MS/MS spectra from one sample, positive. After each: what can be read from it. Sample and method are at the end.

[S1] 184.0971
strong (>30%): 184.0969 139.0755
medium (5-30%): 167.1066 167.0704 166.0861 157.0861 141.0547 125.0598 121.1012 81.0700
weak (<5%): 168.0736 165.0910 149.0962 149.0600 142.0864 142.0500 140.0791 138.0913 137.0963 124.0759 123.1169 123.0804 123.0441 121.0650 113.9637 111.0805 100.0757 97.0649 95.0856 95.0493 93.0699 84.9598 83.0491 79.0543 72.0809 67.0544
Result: Assigned ions: 167.0704 C9H11O3+, 166.0861 C9H12NO2+, 139.0755 C8H11O2+, 125.0598 C7H9O2+. Ion formula C9H14NO3+; adduct and structure open. Estimated probability 1.00. RT 2.5 min.

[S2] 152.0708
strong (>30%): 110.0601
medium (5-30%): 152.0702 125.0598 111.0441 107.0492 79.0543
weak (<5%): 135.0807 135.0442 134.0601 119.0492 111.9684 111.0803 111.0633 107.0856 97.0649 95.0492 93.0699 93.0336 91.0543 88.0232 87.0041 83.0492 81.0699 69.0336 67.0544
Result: Fragment formulas: 125.0598 C7H9O2+, 111.0441 C6H7O2+, 110.0601 C6H8NO+. Ion formula C8H10NO2+; adduct and structure open. Estimated probability 1.00. RT 2.4 min.

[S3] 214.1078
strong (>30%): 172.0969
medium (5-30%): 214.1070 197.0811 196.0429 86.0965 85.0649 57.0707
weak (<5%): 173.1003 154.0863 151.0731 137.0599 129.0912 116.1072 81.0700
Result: Peaks explained: 197.0811 C10H13O4+, 172.0969 C8H14NO3+, 86.0965 C5H12N+, 57.0707 C4H9+. Ion formula C10H16NO4+; adduct and structure open. Estimated probability 1.00. RT 2.6 min.

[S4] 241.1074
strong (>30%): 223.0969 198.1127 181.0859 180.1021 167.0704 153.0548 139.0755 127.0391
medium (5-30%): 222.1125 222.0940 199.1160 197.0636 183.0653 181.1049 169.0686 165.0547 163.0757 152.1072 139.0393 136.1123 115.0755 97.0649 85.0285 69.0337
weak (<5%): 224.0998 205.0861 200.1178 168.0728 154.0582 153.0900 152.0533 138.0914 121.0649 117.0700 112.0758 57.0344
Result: Assigned ions: 223.0969 C12H15O4+, 181.0859 C10H13O3+, 167.0704 C9H11O3+, 153.0548 C8H9O3+, 139.0755 C8H11O2+, 127.0391 C6H7O3+. Ion formula C12H17O5+; adduct and structure open. Estimated probability 0.94. RT 2.7 min.
Chance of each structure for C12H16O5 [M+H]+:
- Phomopsinone B, COc1cc(=O)oc2c1COC(CC(C)O)C2: 14%
- Cc1cc(=O)c(O)c(C(CC(=O)O)C(C)C)o1: 5%
- none of these: 81%

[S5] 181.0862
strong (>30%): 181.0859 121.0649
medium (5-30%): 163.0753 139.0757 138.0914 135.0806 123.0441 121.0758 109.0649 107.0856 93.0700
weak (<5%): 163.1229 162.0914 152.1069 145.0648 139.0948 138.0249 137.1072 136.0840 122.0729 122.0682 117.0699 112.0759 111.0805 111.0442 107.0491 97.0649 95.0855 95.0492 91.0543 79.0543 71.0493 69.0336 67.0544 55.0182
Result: Main product ions: 135.0806 C9H11O+, 121.0649 C8H9O+, 93.0700 C7H9+. Ion formula C10H13O3+; adduct and structure open. Estimated probability 1.00. RT 2.7 min.

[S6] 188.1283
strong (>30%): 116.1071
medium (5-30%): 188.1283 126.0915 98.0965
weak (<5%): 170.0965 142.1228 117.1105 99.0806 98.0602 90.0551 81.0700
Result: Main product ions: 126.0915 C7H12NO+, 116.1071 C6H14NO+, 99.0806 C6H11O+, 98.0965 C6H12N+, 81.0700 C6H9+. Likely formula C9H17NO3 ([M+H]+, ion C9H18NO3+). Estimated probability 0.92. RT 2.4 min.

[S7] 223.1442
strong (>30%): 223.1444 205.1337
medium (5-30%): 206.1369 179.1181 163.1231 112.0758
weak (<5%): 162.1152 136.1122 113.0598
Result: Assigned ions: 205.1337 C12H17N2O+, 163.1231 C10H15N2+. Ion formula C12H19N2O2+; adduct and structure open. Estimated probability 0.94. RT 2.5 min.

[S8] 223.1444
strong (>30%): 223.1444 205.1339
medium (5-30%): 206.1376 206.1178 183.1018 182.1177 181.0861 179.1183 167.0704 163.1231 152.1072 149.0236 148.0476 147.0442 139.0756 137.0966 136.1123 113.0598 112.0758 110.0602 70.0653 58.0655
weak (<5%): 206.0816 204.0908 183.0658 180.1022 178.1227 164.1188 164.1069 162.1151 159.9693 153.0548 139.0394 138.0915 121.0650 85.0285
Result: Peaks explained: 206.1178 C12H16NO2+, 205.1339 C12H17N2O+, 163.1231 C10H15N2+, 152.1072 C9H14NO+, 139.0756 C8H11O2+, 112.0758 C6H10NO+. Ion formula C12H19N2O2+; adduct and structure open. Estimated probability 0.94. RT 2.7 min.

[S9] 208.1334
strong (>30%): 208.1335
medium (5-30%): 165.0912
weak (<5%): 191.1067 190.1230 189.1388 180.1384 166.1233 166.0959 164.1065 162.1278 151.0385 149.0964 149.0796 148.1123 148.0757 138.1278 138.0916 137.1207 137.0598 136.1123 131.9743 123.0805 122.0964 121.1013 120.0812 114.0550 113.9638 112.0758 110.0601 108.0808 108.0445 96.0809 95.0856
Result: Main product ions: 190.1230 C12H16NO+, 165.0912 C10H13O2+. Ion formula C12H18NO2+; adduct and structure open. Estimated probability 0.98. RT 2.6 min.

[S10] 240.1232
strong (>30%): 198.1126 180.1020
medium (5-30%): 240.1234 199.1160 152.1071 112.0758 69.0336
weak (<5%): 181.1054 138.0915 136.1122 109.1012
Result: Assigned ions: 198.1126 C10H16NO3+, 180.1020 C10H14NO2+. Ion formula C12H18NO4+; adduct and structure open. Estimated probability 1.00. RT 2.5 min.

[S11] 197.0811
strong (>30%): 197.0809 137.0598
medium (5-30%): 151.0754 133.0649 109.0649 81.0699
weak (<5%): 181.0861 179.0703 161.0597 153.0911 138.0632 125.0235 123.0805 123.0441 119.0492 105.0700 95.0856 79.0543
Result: Assigned ions: 137.0598 C8H9O2+, 109.0649 C7H9O+. Level 3: related to the [M+H]+ ion of Terrein, CCCC1CC(=O)C(=O)C1=O, with +C2H2O (+42.0106 Da). Formula C10H12O4, [M+H]+. Most simply an acetyl group added, position undetermined. The formula is firmer than the structure. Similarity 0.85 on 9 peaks. RT 2.6 min.

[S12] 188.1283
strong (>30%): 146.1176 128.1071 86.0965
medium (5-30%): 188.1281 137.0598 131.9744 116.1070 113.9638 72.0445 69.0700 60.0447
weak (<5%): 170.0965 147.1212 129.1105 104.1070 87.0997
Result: Assigned ions: 146.1176 C7H16NO2+, 128.1071 C7H14NO+, 86.0965 C5H12N+, 72.0445 C3H6NO+, 69.0700 C5H9+, 60.0447 C2H6NO+. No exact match. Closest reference: N-(5-acetamidopentyl)acetamide, CC(=O)NCCCCCNC(C)=O ([M+H]+ 187.1441), shifted by +0.9840 (+O -HN). That gives C9H17NO3 ([M+H]+). Probably NH replaced by O (such as amide to acid); the site is not known. The scaffold is a hypothesis. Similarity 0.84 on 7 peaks. RT 2.6 min.

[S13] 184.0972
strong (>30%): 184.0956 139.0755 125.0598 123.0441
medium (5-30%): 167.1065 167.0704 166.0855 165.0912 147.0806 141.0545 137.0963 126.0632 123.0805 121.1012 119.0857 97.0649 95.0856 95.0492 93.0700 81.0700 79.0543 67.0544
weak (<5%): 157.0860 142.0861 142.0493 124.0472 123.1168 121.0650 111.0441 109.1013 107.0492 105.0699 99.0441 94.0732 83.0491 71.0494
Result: Likely formula C9H13NO3 ([M+H]+, ion C9H14NO3+). Estimated probability 0.90. RT 2.7 min.
Chance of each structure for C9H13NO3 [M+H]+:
- 3-Aipta, CC(=O)C1=C(O)C(C(C)C)NC1=O: 19%
- none of these: 81%

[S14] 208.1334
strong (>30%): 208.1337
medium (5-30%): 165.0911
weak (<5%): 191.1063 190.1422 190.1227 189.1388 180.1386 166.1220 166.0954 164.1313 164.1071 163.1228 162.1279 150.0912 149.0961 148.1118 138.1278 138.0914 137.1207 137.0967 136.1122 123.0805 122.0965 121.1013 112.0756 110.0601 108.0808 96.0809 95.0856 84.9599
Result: Ion formula C12H18NO2+; adduct and structure open. Estimated probability 0.98. RT 2.5 min.

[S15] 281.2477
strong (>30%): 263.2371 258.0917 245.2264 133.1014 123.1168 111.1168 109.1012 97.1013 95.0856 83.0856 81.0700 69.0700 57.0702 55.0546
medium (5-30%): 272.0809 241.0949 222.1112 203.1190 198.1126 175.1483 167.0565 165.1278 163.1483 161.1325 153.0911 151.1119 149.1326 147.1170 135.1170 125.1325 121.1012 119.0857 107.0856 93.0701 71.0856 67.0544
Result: Fragments: 97.1013 C7H13+, 83.0856 C6H11+, 69.0700 C5H9+. Ion formula C18H33O2+; adduct and structure open. Estimated probability 1.00. RT 2.4 min.

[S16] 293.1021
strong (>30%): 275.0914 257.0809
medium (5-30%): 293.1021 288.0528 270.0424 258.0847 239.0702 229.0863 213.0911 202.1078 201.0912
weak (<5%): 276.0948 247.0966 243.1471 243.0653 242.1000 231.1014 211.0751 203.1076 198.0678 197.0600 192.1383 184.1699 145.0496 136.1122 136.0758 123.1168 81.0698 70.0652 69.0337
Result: Assigned ions: 275.0914 C15H15O5+, 257.0809 C15H13O4+. [M+H]+ of C15H16O6. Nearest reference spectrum Altenuene, COc1cc(O)c2c(c1)C1=CC(O)C(O)CC1(C)OC2=O; the fit is partial, so an isomer is as likely. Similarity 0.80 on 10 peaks. RT 2.4 min.

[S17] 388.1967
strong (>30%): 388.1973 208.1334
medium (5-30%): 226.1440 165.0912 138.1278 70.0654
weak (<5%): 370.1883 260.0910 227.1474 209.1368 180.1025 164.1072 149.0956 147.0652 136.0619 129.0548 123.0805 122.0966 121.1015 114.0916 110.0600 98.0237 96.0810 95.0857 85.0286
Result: Main product ions: 226.1440 C12H20NO3+, 208.1334 C12H18NO2+, 165.0912 C10H13O2+. Ion formula C18H30NO8+; adduct and structure open. Estimated probability 0.95. RT 2.5 min.

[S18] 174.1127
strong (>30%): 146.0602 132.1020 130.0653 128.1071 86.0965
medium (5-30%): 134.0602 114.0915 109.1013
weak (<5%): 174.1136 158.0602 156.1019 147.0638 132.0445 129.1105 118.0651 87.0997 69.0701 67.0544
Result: Peaks explained: 128.1071 C7H14NO+, 86.0965 C5H12N+. Likely formula C8H15NO3 ([M+H]+, ion C8H16NO3+). Estimated probability 0.95. RT 2.4 min.
Chance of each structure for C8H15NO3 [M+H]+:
- N-acetyl-l-leucine, CC(=O)NC(CC(C)C)C(=O)O: 37%
- N-acetyl-d-norleucine, CCCCC(NC(C)=O)C(=O)O: 7%
- N-Acetyl-allo-isoleucine, CCC(C)C(NC(C)=O)C(=O)O: 4%
- none of these: 52%

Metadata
Sample origin: Alternaria
Acquired on: Q Exactive
Study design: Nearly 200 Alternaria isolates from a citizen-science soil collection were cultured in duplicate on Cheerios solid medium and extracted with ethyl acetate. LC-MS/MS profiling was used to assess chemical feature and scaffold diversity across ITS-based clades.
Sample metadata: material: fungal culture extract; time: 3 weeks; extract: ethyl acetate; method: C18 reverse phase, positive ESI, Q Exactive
Study: Chemical and Genetic Fungal Diversity
Keywords: LCMS, ALTERNARIA
MassIVE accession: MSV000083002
